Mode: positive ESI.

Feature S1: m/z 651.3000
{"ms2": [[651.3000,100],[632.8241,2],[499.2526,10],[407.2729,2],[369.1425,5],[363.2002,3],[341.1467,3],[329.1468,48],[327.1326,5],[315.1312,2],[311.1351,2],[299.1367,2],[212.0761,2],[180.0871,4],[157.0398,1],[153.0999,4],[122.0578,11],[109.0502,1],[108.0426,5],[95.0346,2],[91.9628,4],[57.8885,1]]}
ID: Not annotated. It comes off at 86 s.

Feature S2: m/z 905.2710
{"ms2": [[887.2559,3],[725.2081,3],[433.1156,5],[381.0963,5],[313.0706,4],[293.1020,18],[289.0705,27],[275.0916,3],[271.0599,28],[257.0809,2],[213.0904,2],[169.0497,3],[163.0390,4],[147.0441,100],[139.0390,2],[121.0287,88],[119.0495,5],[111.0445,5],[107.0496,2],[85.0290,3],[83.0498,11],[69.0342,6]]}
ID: C42H49O22+; most likely C42H48O22 as [M+H]+. No structure assigned. It comes off at 88 s.
Fragment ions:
  69.0342 = C4H5O+
  83.0498 = C5H7O+
  111.0445 = C6H7O2+
  119.0495 = C8H7O+
  121.0287 = C7H5O2+
  147.0441 = C9H7O2+
  271.0599 = C15H11O5+
  289.0705 = C15H13O6+
  293.1020 = C15H17O6+
  313.0706 = C17H13O6+
  381.0963 = C21H17O7+
  433.1156 = C21H21O10+

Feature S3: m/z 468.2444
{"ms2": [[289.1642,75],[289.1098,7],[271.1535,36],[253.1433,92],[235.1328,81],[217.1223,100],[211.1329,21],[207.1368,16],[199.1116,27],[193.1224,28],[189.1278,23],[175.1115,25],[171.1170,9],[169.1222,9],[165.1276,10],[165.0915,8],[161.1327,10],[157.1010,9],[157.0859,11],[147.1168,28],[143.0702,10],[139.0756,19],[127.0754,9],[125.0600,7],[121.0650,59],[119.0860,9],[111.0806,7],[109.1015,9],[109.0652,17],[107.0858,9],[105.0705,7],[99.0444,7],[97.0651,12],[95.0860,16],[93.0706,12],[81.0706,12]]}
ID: C20H38NO11+; most likely C20H34O11 as [M+NH4]+. No structure assigned. It comes off at 89 s.
Fragment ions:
  81.0706 = C6H9+
  93.0706 = C7H9+
  95.0860 = C7H11+
  97.0651 = C6H9O+
  99.0444 = C5H7O2+
  105.0705 = C8H9+
  107.0858 = C8H11+
  109.0652 = C7H9O+
  109.1015 = C8H13+
  111.0806 = C7H11O+
  119.0860 = C9H11+
  121.0650 = C8H9O+
  125.0600 = C7H9O2+
  127.0754 = C7H11O2+
  139.0756 = C8H11O2+
  143.0702 = C7H11O3+
  147.1168 = C11H15+
  157.0859 = C8H13O3+
  157.1010 = C12H13+
  161.1327 = C12H17+
  165.0915 = C10H13O2+
  165.1276 = C11H17O+
  169.1222 = C10H17O2+
  171.1170 = C13H15+
  175.1115 = C12H15O+
  189.1278 = C13H17O+
  193.1224 = C12H17O2+
  199.1116 = C14H15O+
  211.1329 = C12H19O3+
  217.1223 = C14H17O2+
  235.1328 = C14H19O3+
  253.1433 = C14H21O4+
  271.1535 = C14H23O5+
  289.1642 = C14H25O6+

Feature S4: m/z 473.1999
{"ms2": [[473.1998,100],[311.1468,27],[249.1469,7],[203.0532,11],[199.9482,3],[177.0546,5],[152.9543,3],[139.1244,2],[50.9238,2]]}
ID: C20H34NaO11+; most likely C20H34O11 as [M+Na]+. No structure assigned. It comes off at 89 s.
Fragment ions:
  177.0546 = C10H9O3+
  203.0532 = C6H12NaO6+
  249.1469 = C13H22NaO3+
  311.1468 = C14H24NaO6+
  473.1998 = C20H34NaO11+ precursor

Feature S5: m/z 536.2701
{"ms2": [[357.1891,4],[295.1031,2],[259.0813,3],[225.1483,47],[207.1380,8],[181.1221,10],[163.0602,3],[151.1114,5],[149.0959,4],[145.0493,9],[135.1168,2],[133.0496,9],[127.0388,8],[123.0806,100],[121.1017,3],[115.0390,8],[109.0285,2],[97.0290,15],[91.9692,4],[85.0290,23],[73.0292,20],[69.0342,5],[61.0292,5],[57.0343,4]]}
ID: C24H42NO12+; most likely C24H38O12 as [M+NH4]+. No structure assigned. It comes off at 91 s.
Fragment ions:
  57.0343 = C3H5O+
  61.0292 = C2H5O2+
  69.0342 = C4H5O+
  73.0292 = C3H5O2+
  85.0290 = C4H5O2+
  97.0290 = C5H5O2+
  115.0390 = C5H7O3+
  123.0806 = C8H11O+
  127.0388 = C6H7O3+
  133.0496 = C5H9O4+
  145.0493 = C6H9O4+
  149.0959 = C10H13O+
  151.1114 = C10H15O+
  181.1221 = C11H17O2+
  207.1380 = C13H19O2+
  225.1483 = C13H21O3+

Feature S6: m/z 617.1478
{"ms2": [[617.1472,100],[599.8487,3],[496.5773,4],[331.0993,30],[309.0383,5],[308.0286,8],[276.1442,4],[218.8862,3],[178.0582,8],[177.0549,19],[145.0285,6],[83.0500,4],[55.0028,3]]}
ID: [M+Na]+ of C27H30O15: kaempferol-3-O-rutinoside, CC1OC(OCC2OC(Oc3c(-c4ccc(O)cc4)oc4cc(O)cc(O)c4c3=O)C(O)C(O)C2O)C(O)C(O)C1O, or an isomer much like it. It comes off at 91 s.
Fragment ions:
  83.0500 = C5H7O+
  145.0285 = C9H5O2+
  177.0549 = C10H9O3+
  308.0286 = C15H9NaO6+•
  309.0383 = C15H10NaO6+
  331.0993 = C12H20NaO9+
  617.1472 = C27H30NaO15+ precursor
Structure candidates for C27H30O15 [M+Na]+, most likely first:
  kaempferol-3-O-rutinoside, CC1OC(OCC2OC(Oc3c(-c4ccc(O)cc4)oc4cc(O)cc(O)c4c3=O)C(O)C(O)C2O)C(O)C(O)C1O 45%
  Kaempferol-7-O-neohesperidoside, CC1OC(OC2C(Oc3c(-c4ccc(O)cc4)oc4cc(O)cc(O)c4c3=O)OC(CO)C(O)C2O)C(O)C(O)C1O 7%
  Multiflorin B, CC1OC(Oc2c(-c3ccc(O)cc3)oc3cc(O)cc(O)c3c2=O)C(O)C(O)C1OC1OC(CO)C(O)C(O)C1O 5%
  kaempfenol-3-rham(4)-gluc, CC1OC(OC2C(CO)OC(Oc3c(-c4ccc(O)cc4)oc4cc(O)cc(O)c4c3=O)C(O)C2O)C(O)C(O)C1O 3%
  something else 40%

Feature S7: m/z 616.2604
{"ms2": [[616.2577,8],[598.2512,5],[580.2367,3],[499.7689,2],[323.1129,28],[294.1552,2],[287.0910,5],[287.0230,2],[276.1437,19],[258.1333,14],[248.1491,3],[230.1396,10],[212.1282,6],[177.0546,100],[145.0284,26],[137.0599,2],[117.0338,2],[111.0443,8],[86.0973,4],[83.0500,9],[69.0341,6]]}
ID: Composition C28H42NO14+; not identified further. It comes off at 93 s.
Fragment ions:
  69.0341 = C4H5O+
  83.0500 = C5H7O+
  86.0973 = C5H12N+
  111.0443 = C6H7O2+
  145.0284 = C9H5O2+
  177.0546 = C10H9O3+
  212.1282 = C11H18NO3+
  230.1396 = C11H20NO4+
  258.1333 = C12H20NO5+
  276.1437 = C12H22NO6+
  287.0910 = C16H15O5+
  323.1129 = C16H19O7+
  598.2512 = C28H40NO13+ loss of H2O
  616.2577 = C28H42NO14+ precursor

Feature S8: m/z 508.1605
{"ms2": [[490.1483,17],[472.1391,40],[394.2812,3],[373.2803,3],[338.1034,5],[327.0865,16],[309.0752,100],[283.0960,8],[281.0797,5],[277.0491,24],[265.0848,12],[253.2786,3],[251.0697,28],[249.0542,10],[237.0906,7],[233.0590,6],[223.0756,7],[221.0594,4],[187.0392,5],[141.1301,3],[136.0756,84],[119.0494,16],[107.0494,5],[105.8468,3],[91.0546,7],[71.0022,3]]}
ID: C27H26NO9+; most likely C27H25NO9 as [M+H]+. No structure assigned. It comes off at 99 s.
Fragment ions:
  91.0546 = C7H7+
  107.0494 = C7H7O+
  119.0494 = C8H7O+
  136.0756 = C8H10NO+
  187.0392 = C11H7O3+
  223.0756 = C15H11O2+
  233.0590 = C16H9O2+
  237.0906 = C16H13O2+
  249.0542 = C16H9O3+
  251.0697 = C16H11O3+
  277.0491 = C17H9O4+
  283.0960 = C17H15O4+
  309.0752 = C18H13O5+
  327.0865 = C18H15O6+
  338.1034 = C19H16NO5+
  472.1391 = C27H22NO7+ loss of 2 H2O
  490.1483 = C27H24NO8+ loss of H2O

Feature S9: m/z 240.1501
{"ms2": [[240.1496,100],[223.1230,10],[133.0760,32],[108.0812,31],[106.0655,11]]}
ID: [M+H]+ of C15H17N3: Ditolylguanidine, Cc1ccccc1N=C(N)Nc1ccccc1C. It comes off at 102 s.
Fragment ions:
  106.0655 = C7H8N+ (*Nc1ccccc1C)
  108.0812 = C7H10N+ (*Nc1ccccc1C)
  133.0760 = C8H9N2+ (*C(N)=Nc1ccccc1C)
  223.1230 = C15H15N2+ loss of NH3
  240.1496 = C15H18N3+ precursor
Structure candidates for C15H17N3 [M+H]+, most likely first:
  Ditolylguanidine, Cc1ccccc1N=C(N)Nc1ccccc1C 95%
  something else 5%

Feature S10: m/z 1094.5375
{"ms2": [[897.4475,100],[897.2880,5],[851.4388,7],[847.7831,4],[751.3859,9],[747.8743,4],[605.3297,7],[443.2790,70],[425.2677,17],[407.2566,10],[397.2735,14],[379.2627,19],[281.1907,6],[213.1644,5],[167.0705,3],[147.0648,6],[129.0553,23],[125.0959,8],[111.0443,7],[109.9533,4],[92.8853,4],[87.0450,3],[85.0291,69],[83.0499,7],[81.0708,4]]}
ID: C51H84NO24+; most likely C51H80O24 as [M+NH4]+. No structure assigned. Class: Steroids and steroid derivatives. It comes off at 104 s.
Fragment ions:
  81.0708 = C6H9+
  83.0499 = C5H7O+
  85.0291 = C4H5O2+
  111.0443 = C6H7O2+
  125.0959 = C8H13O+
  129.0553 = C6H9O3+
  147.0648 = C6H11O4+
  213.1644 = C16H21+
  281.1907 = C20H25O+
  379.2627 = C26H35O2+
  397.2735 = C26H37O3+
  425.2677 = C27H37O4+
  443.2790 = C27H39O5+
  897.4475 = C45H69O18+

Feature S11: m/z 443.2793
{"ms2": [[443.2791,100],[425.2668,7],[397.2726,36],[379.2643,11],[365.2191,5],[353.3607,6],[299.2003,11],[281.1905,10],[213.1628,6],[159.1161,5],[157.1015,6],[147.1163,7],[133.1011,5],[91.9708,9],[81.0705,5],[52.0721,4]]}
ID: Composition C27H39O5+; not identified further. It comes off at 105 s.
Fragment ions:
  81.0705 = C6H9+
  133.1011 = C10H13+
  147.1163 = C11H15+
  157.1015 = C12H13+
  281.1905 = C20H25O+
  299.2003 = C20H27O2+
  379.2643 = C26H35O2+ loss of CH2O2 + H2O
  397.2726 = C26H37O3+ loss of CH2O2
  443.2791 = C27H39O5+ precursor

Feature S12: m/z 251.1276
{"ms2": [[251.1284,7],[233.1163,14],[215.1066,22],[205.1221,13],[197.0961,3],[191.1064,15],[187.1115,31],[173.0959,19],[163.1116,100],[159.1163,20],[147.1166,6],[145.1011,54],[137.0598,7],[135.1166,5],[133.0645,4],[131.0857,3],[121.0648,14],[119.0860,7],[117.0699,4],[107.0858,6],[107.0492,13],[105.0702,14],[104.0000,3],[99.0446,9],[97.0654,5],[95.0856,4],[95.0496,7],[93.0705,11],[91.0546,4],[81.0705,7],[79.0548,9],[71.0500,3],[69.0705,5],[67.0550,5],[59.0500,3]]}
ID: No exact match. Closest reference: Dihydroartemisinin, CC1CCC2C(C)C(O)OC3OC4(C)CCC1C32OO4 ([M+H-H2O]+ 267.1591), shifted by -16.0313 (-CH4). 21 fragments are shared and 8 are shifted. That gives C14H19O4+. The scaffold is a hypothesis. It comes off at 106 s.
Fragment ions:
  67.0550 = C5H7+
  69.0705 = C5H9+
  71.0500 = C4H7O+
  79.0548 = C6H7+
  81.0705 = C6H9+
  91.0546 = C7H7+
  93.0705 = C7H9+
  95.0496 = C6H7O+
  95.0856 = C7H11+
  97.0654 = C6H9O+
  105.0702 = C8H9+
  107.0492 = C7H7O+
  107.0858 = C8H11+
  117.0699 = C9H9+
  119.0860 = C9H11+
  121.0648 = C8H9O+
  131.0857 = C10H11+
  133.0645 = C9H9O+
  135.1166 = C10H15+
  145.1011 = C11H13+
  147.1166 = C11H15+
  163.1116 = C11H15O+ loss of C3H4O3
  173.0959 = C12H13O+ loss of C2H6O3
  187.1115 = C13H15O+ loss of CH2O2 + H2O
  191.1064 = C12H15O2+ loss of C2H4O2
  197.0961 = C14H13O+ loss of 3 H2O
  205.1221 = C13H17O2+ loss of CH2O2
  215.1066 = C14H15O2+ loss of 2 H2O
  251.1284 = C14H19O4+ precursor

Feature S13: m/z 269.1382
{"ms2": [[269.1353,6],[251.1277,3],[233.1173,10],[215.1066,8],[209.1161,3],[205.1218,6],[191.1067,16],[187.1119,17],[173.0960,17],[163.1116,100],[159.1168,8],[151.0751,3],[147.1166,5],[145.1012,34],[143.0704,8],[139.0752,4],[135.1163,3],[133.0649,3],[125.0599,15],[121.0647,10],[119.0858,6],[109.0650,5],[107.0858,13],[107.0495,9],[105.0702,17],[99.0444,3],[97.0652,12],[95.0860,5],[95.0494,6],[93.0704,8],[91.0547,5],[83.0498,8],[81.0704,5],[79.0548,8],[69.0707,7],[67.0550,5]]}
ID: Composition C14H21O5+; not identified further. It comes off at 107 s.
Fragment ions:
  67.0550 = C5H7+
  69.0707 = C5H9+
  79.0548 = C6H7+
  81.0704 = C6H9+
  83.0498 = C5H7O+
  91.0547 = C7H7+
  93.0704 = C7H9+
  95.0494 = C6H7O+
  95.0860 = C7H11+
  97.0652 = C6H9O+
  105.0702 = C8H9+
  107.0495 = C7H7O+
  107.0858 = C8H11+
  109.0650 = C7H9O+
  119.0858 = C9H11+
  121.0647 = C8H9O+
  125.0599 = C7H9O2+
  139.0752 = C8H11O2+
  143.0704 = C7H11O3+
  145.1012 = C11H13+
  147.1166 = C11H15+
  159.1168 = C12H15+
  163.1116 = C11H15O+
  173.0960 = C12H13O+ loss of C2H8O4
  187.1119 = C13H15O+ loss of CH6O4
  191.1067 = C12H15O2+ loss of C2H6O3
  205.1218 = C13H17O2+ loss of CH2O2 + H2O
  215.1066 = C14H15O2+ loss of 3 H2O
  233.1173 = C14H17O3+ loss of 2 H2O

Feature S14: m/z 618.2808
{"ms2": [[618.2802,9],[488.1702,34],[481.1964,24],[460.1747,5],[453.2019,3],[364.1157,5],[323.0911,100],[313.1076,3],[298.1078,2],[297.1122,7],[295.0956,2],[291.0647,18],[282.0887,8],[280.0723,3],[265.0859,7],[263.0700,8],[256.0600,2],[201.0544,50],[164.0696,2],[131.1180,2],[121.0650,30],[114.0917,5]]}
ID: C34H40N3O8+; most likely C34H39N3O8 as [M+H]+. No structure assigned. It comes off at 107 s.
Fragment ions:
  114.0917 = C6H12NO+
  121.0650 = C8H9O+
  201.0544 = C12H9O3+
  263.0700 = C17H11O3+
  265.0859 = C17H13O3+
  282.0887 = C15H12N3O3+
  297.1122 = C18H17O4+
  323.0911 = C19H15O5+
  364.1157 = C16H18N3O7+
  481.1964 = C26H29N2O7+
  488.1702 = C28H26NO7+
  618.2802 = C34H40N3O8+ precursor

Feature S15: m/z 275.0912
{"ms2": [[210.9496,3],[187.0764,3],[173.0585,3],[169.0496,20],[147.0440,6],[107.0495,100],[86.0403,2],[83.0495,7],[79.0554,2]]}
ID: [M+H]+ of C15H14O5: phloretin, O=C(CCc1ccc(O)cc1)c1c(O)cc(O)cc1O. Class: Linear 1,3-diarylpropanoids. It comes off at 108 s.
Fragment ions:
  83.0495 = C5H7O+
  107.0495 = C7H7O+ hydroxybenzyl
  147.0440 = C9H7O2+
  169.0496 = C8H9O4+ (*CC(=O)c1c(O)cc(O)cc1O)
Structure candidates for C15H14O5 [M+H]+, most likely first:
  phloretin, O=C(CCc1ccc(O)cc1)c1c(O)cc(O)cc1O 92%
  something else 8%

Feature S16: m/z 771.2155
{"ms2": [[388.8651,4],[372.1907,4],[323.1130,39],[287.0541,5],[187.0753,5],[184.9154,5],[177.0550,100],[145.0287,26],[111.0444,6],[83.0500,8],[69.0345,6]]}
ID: Composition C37H39O18+; not identified further. It comes off at 112 s.
Fragment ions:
  69.0345 = C4H5O+
  83.0500 = C5H7O+
  111.0444 = C6H7O2+
  145.0287 = C9H5O2+
  177.0550 = C10H9O3+
  187.0753 = C12H11O2+
  287.0541 = C15H11O6+
  323.1130 = C16H19O7+

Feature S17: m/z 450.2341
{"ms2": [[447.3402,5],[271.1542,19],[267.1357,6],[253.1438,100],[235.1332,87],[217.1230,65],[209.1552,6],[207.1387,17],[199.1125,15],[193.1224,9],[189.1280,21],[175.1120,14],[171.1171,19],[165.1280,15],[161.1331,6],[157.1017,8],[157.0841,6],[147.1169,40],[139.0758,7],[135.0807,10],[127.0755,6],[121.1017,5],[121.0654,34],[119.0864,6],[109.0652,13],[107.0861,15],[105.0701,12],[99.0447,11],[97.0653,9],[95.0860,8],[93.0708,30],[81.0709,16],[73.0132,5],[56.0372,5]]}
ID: Level 3: related to the [M+NH4]+ ion of a known compound, CC(=CCC(COC1OC(CO)C(O)C(O)C1O)C(C)C(=O)O)CC1CC(C)C(=O)O1, with -CH2 (-14.0157 Da). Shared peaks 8, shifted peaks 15. Likely C20H32O10, observed as [M+NH4]+. The formula is firmer than the structure. It comes off at 113 s.
Fragment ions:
  81.0709 = C6H9+
  93.0708 = C7H9+
  95.0860 = C7H11+
  97.0653 = C6H9O+
  99.0447 = C5H7O2+
  105.0701 = C8H9+
  107.0861 = C8H11+
  109.0652 = C7H9O+
  119.0864 = C9H11+
  121.0654 = C8H9O+
  121.1017 = C9H13+
  135.0807 = C9H11O+
  139.0758 = C8H11O2+
  147.1169 = C11H15+
  157.1017 = C12H13+
  161.1331 = C12H17+
  171.1171 = C13H15+
  175.1120 = C12H15O+
  189.1280 = C13H17O+
  193.1224 = C12H17O2+
  199.1125 = C14H15O+
  207.1387 = C13H19O2+
  217.1230 = C14H17O2+
  235.1332 = C14H19O3+
  253.1438 = C14H21O4+

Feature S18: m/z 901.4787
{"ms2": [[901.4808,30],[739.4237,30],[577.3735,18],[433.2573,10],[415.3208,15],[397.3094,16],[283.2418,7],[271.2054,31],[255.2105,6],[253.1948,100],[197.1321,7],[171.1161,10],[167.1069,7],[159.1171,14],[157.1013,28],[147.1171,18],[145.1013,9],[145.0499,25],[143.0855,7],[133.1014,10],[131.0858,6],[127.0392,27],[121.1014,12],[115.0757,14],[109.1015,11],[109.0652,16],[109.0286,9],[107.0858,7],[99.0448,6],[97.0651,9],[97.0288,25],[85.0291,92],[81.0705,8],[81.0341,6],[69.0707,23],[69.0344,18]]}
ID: Composition C45H73O18+; not identified further. Class: Steroids and steroid derivatives. It comes off at 119 s.
Fragment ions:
  69.0344 = C4H5O+
  69.0707 = C5H9+
  81.0341 = C5H5O+
  81.0705 = C6H9+
  85.0291 = C4H5O2+
  97.0288 = C5H5O2+
  97.0651 = C6H9O+
  99.0448 = C5H7O2+
  107.0858 = C8H11+
  109.0286 = C6H5O2+
  109.0652 = C7H9O+
  109.1015 = C8H13+
  115.0757 = C6H11O2+
  121.1014 = C9H13+
  127.0392 = C6H7O3+
  131.0858 = C10H11+
  133.1014 = C10H13+
  143.0855 = C11H11+
  145.0499 = C6H9O4+
  145.1013 = C11H13+
  147.1171 = C11H15+
  157.1013 = C12H13+
  159.1171 = C12H15+
  167.1069 = C10H15O2+
  197.1321 = C15H17+
  253.1948 = C19H25+
  255.2105 = C19H27+
  271.2054 = C19H27O+
  283.2418 = C21H31+
  397.3094 = C27H41O2+
  415.3208 = C27H43O3+
  433.2573 = C25H37O6+
  577.3735 = C33H53O8+
  901.4808 = C45H73O18+ precursor

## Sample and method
Sample origin: Solanum tuberosum
Acquired on: Orbitrap
Extract: methanol with 1% acetic acid
Material: tuber skin (periderm)
